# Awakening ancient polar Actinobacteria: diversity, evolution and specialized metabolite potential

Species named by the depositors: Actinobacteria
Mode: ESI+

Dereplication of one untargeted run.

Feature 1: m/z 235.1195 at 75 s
Large, over 25%: [162.1026 [C9H12N3+ (C2H3NO2 lost)]; 110.0714 [C5H8N3+]; 207.1240 [C10H15N4O+ (CO lost)]; 166.0611 [C7H8N3O2+ (C4H7N lost)]]
Medium, 5 to 25%: [190.0977 [C10H12N3O+ (CH3NO lost)]; 235.1186 [C11H15N4O2+ (precursor)]; 163.1061]
Small, up to 5%: [208.1274; 207.0546]
-> Level 3: C11H14N4O2 | [M+H]+ | Cyclo(his-pro) or isomer | O=C1NC(Cc2cnc[nH]2)C(=O)N2CCCC12. Class: Organic acids and derivatives > Carboxylic acids and derivatives.

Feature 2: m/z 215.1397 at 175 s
Large, over 25%: [169.1335 [C9H17N2O+ (CH2O2 lost)]]
Medium, 5 to 25%: [141.1023 [C7H13N2O+ (C3H6O2 lost)]; 187.1441 [C9H19N2O2+ (CO lost)]; 95.0856 [C7H11+]; 141.0661 [C6H9N2O2+ (C4H10O lost)]]
Small, up to 5%: [141.1387 [C8H17N2+ (C2H2O3 lost)]; 153.1022 [C8H13N2O+ (C2H6O2 lost)]]
-> Tentative composition C10H19N2O3+. (p = 0.68).
Chance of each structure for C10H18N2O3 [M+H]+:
0.08 Dethiobiotin, CC1NC(=O)NC1CCCCCC(=O)O
0.06 3-butan-2-yl-6-(1-hydroxyethyl)piperazine-2,5-dione, CCC(C)C1NC(=O)C(C(C)O)NC1=O (in silico)
0.04 CC(C)CC1NC(=O)C(C(C)O)NC1=O
0.82 other

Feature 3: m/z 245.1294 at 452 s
Large, over 25%: [120.0809 [C8H10N+]; 217.1336 [C13H17N2O+ (CO lost)]]
Medium, 5 to 25%: [131.0495 [C9H7O+]]
Small, up to 5%: [200.1075 [C13H14NO+ (CH3NO lost)]]
-> Ion formula C14H17N2O2+; adduct and structure open. Likely class: Carboxylic acids and derivatives. (p = 1.00)

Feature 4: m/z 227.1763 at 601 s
Large, over 25%: [199.1810 [C11H23N2O+ (CO lost)]; 182.1545 [C11H20NO+ (CH3NO lost)]; 154.1596 [C10H20N+ (C2H3NO2 lost)]]
Medium, 5 to 25%: [86.0968 [C5H12N+]; 183.1575]
-> Ion C12H23N2O2+, likely [M+H]+ of C12H22N2O2; structure open. Likely class: Carboxylic acids and derivatives. (p = 0.98).
Chance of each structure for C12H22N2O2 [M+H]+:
0.28 Cyclo(L-leucyl-leucyl), CC(C)CC1NC(=O)C(CC(C)C)NC1=O
0.14 Cyclo-(Leu-Ile), CCC(C)C1N=C(O)C(CC(C)C)N=C1O
0.07 cyclo(L-isoleucyl-isoleucyl), CCC(C)C1NC(=O)C(C(C)CC)NC1=O
0.51 other

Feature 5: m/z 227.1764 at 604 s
Large, over 25%: [199.1810 [C11H23N2O+ (CO lost)]; 182.1545 [C11H20NO+ (CH3NO lost)]]
Medium, 5 to 25%: [154.1596 [C10H20N+ (C2H3NO2 lost)]; 86.0968 [C5H12N+]]
Small, up to 5%: [128.1077 [C7H14NO+ (C5H9NO lost)]]
-> Ion C12H23N2O2+, likely [M+H]+ of C12H22N2O2; structure open. Likely class: Carboxylic acids and derivatives. (p = 0.99).
Chance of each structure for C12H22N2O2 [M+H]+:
0.28 Cyclo(L-leucyl-leucyl), CC(C)CC1NC(=O)C(CC(C)C)NC1=O
0.14 Cyclo-(Leu-Ile), CCC(C)C1N=C(O)C(CC(C)C)N=C1O
0.07 cyclo(L-isoleucyl-isoleucyl), CCC(C)C1NC(=O)C(C(C)CC)NC1=O
0.51 other

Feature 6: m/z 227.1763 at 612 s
Large, over 25%: [199.1811 [C11H23N2O+ (CO lost)]; 182.1546 [C11H20NO+ (CH3NO lost)]]
Medium, 5 to 25%: [154.1596 [C10H20N+ (C2H3NO2 lost)]; 128.1076 [C7H14NO+ (C5H9NO lost)]; 86.0969 [C5H12N+]; 183.1579; 200.1844; 186.9569]
-> Ion C12H23N2O2+, likely [M+H]+ of C12H22N2O2; structure open. (p = 0.98).
Chance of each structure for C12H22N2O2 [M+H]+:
0.28 Cyclo(L-leucyl-leucyl), CC(C)CC1NC(=O)C(CC(C)C)NC1=O
0.14 Cyclo-(Leu-Ile), CCC(C)C1N=C(O)C(CC(C)C)N=C1O
0.07 cyclo(L-isoleucyl-isoleucyl), CCC(C)C1NC(=O)C(C(C)CC)NC1=O
0.51 other

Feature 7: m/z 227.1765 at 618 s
Large, over 25%: [182.1546 [C11H20NO+ (CH3NO lost)]; 199.1811 [C11H23N2O+ (CO lost)]; 154.1596 [C10H20N+ (C2H3NO2 lost)]]
Medium, 5 to 25%: [186.9571; 200.1840; 86.0968 [C5H12N+]; 128.1073 [C7H14NO+ (C5H9NO lost)]; 204.9680; 183.1586]
Small, up to 5%: [71.0166; 51.0591; 98.1200; 194.0717; 59.0472]
-> Ion C12H23N2O2+, likely [M+H]+ of C12H22N2O2; structure open. (p = 0.97).
Chance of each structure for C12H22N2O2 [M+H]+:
0.28 Cyclo(L-leucyl-leucyl), CC(C)CC1NC(=O)C(CC(C)C)NC1=O
0.14 Cyclo-(Leu-Ile), CCC(C)C1N=C(O)C(CC(C)C)N=C1O
0.07 cyclo(L-isoleucyl-isoleucyl), CCC(C)C1NC(=O)C(C(C)CC)NC1=O
0.51 other

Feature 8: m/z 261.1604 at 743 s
Large, over 25%: [146.0969 [C10H12N+]; 215.1549 [C14H19N2+ (CH2O2 lost)]; 217.1705 [C14H21N2+ (CO2 lost)]; 114.0918 [C6H12NO+]]
Medium, 5 to 25%: [190.0869 [C11H12NO2+ (C4H9N lost)]; 200.1437 [C14H18N+ (CH3NO2 lost)]; 144.0814 [C10H10N+]; 120.0812 [C8H10N+]; 129.0705 [C10H9+]; 176.0710 [C10H10NO2+ (C5H11N lost)]]
Small, up to 5%: [89.9481; 207.7612; 86.0969 [C5H12N+]]
-> Level 4: C15H21N2O2+.

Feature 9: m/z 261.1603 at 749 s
Large, over 25%: [146.0969 [C10H12N+]; 215.1547 [C14H19N2+ (CH2O2 lost)]]
Medium, 5 to 25%: [190.0870 [C11H12NO2+ (C4H9N lost)]; 217.1704 [C14H21N2+ (CO2 lost)]; 114.0918 [C6H12NO+]; 129.0705 [C10H9+]; 200.1439 [C14H18N+ (CH3NO2 lost)]; 144.0812 [C10H10N+]; 159.0923 [C10H11N2+]; 120.0815 [C8H10N+]; 207.7559; 257.3241]
Small, up to 5%: [250.0085; 231.9270]
-> C15H21N2O2+ fits the precursor and fragments; [M+H]+ of C15H20N2O2. Structure not assigned.

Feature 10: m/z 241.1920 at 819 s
Large, over 25%: [128.1076 [C7H14NO+]; 112.1127 [C7H14N+]; 195.1863 [C12H23N2+ (CH2O2 lost)]]
Medium, 5 to 25%: [197.2020 [C12H25N2+ (CO2 lost)]; 156.1026 [C8H14NO2+ (C5H11N lost)]]
Small, up to 5%: [100.1126 [C6H14N+]]
-> Level 4: C13H25N2O2+.

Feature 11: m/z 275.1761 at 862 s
Large, over 25%: [146.0971 [C10H12N+]; 231.1866 [C15H23N2+ (CO2 lost)]; 229.1708 [C15H21N2+ (CH2O2 lost)]]
Medium, 5 to 25%: [128.1076 [C7H14NO+]; 190.0870 [C11H12NO2+ (C5H11N lost)]; 129.0705 [C10H9+]; 214.1594 [C15H20N+ (CH3NO2 lost)]; 144.0815 [C10H10N+]; 176.0710 [C10H10NO2+ (C6H13N lost)]; 249.9754; 147.1003]
Small, up to 5%: [225.9247; 170.1091; 125.8978]
-> Tentative composition C16H23N2O2+. Another ion of the same compound would help confirm this. (p = 0.90)

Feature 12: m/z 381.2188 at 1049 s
Large, over 25%: [268.1339 [C17H18NO2+]; 188.1440 [C13H18N+]]
Medium, 5 to 25%: [269.1371; 284.0662; 189.1475]
-> Ion C23H29N2O3+, likely [M+H]+ of C23H28N2O3; structure open. Likely class: Carboxylic acids and derivatives. (p = 0.93)

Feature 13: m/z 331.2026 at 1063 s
Large, over 25%: [205.0980 [C11H13N2O2+]; 188.0712 [C11H10NO2+]; 285.1971 [C18H25N2O+ (CH2O2 lost)]]
Medium, 5 to 25%: [159.0924 [C10H11N2+ tryptophan immonium]; 187.0875 [C11H11N2O+]]
Small, up to 5%: [267.1866]
-> Neutral formula C19H26N2O3 ([M+H]+); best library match Trp-C8:0, SMILES CCCCCCCC(=O)NC(Cc1c[nH]c2ccccc12)C(=O)O.

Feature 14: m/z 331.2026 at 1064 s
Large, over 25%: [205.0979 [C11H13N2O2+]; 188.0711 [C11H10NO2+]; 285.1970 [C18H25N2O+ (CH2O2 lost)]]
Medium, 5 to 25%: [159.0923 [C10H11N2+ tryptophan immonium]; 187.0874 [C11H11N2O+]]
Small, up to 5%: [267.1864]
-> Trp-C8:0, C19H26N2O3, [M+H]+, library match (level 2). SMILES OC(=O)C(Cc1c[nH]c2ccccc12)NC(=O)CCCCCCC

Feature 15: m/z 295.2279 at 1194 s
Large, over 25%: [259.2057 [C18H27O+ (2 H2O lost)]; 241.1953 [C18H25+ (3 H2O lost)]; 163.1483 [C12H19+]]
Medium, 5 to 25%: [217.1953 [C16H25+ (C2H6O3 lost)]; 149.1326 [C11H17+]; 181.1225 [C11H17O2+]; 247.2059 [C17H27O+ (CH4O2 lost)]; 265.2162 [C17H29O2+ (CH2O lost)]; 207.1379 [C13H19O2+ (C5H12O lost)]; 167.1066 [C10H15O2+]; 221.1537 [C14H21O2+ (C4H10O lost)]; 284.0663; 135.1170 [C10H15+]; 121.1013 [C9H13+]; 107.0857 [C8H11+]; 177.1276 [C12H17O+]; 177.1636 [C13H21+]; 153.0919 [C9H13O2+]; 89.9461]
Small, up to 5%: [135.8721; 149.0969 [C10H13O+]; 228.7377; 215.1797 [C16H23+ (C2H8O3 lost)]]
-> Ion formula C18H31O3+; adduct and structure open. (p = 1.00)

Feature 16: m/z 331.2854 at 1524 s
Large, over 25%: [267.2325 [C17H31O2+ (C2H8O2 lost)]]
Medium, 5 to 25%: [285.2434 [C17H33O3+ (C2H6O lost)]; 85.0653 [C5H9O+]]
Small, up to 5%: [239.2381 [C16H31O+ (C3H8O3 lost)]]
-> Ion formula C19H39O4+; adduct and structure open. (p = 0.92)

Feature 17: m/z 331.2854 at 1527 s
Large, over 25%: [267.2326 [C17H31O2+ (C2H8O2 lost)]]
Medium, 5 to 25%: [285.2435 [C17H33O3+ (C2H6O lost)]; 85.0653 [C5H9O+]]
-> Ion formula C19H39O4+; adduct and structure open. (p = 0.92)

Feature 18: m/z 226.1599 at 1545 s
Large, over 25%: [170.0971 [C12H12N+ (C4H8 lost)]; 134.0971 [C9H12N+ (C7H8 lost)]; 226.1599 [C16H20N+ (precursor)]]
Medium, 5 to 25%: [149.1207 [C10H15N+•]; 171.1005; 89.9490]
-> Ion formula C16H20N+; adduct and structure open. (p = 1.00)
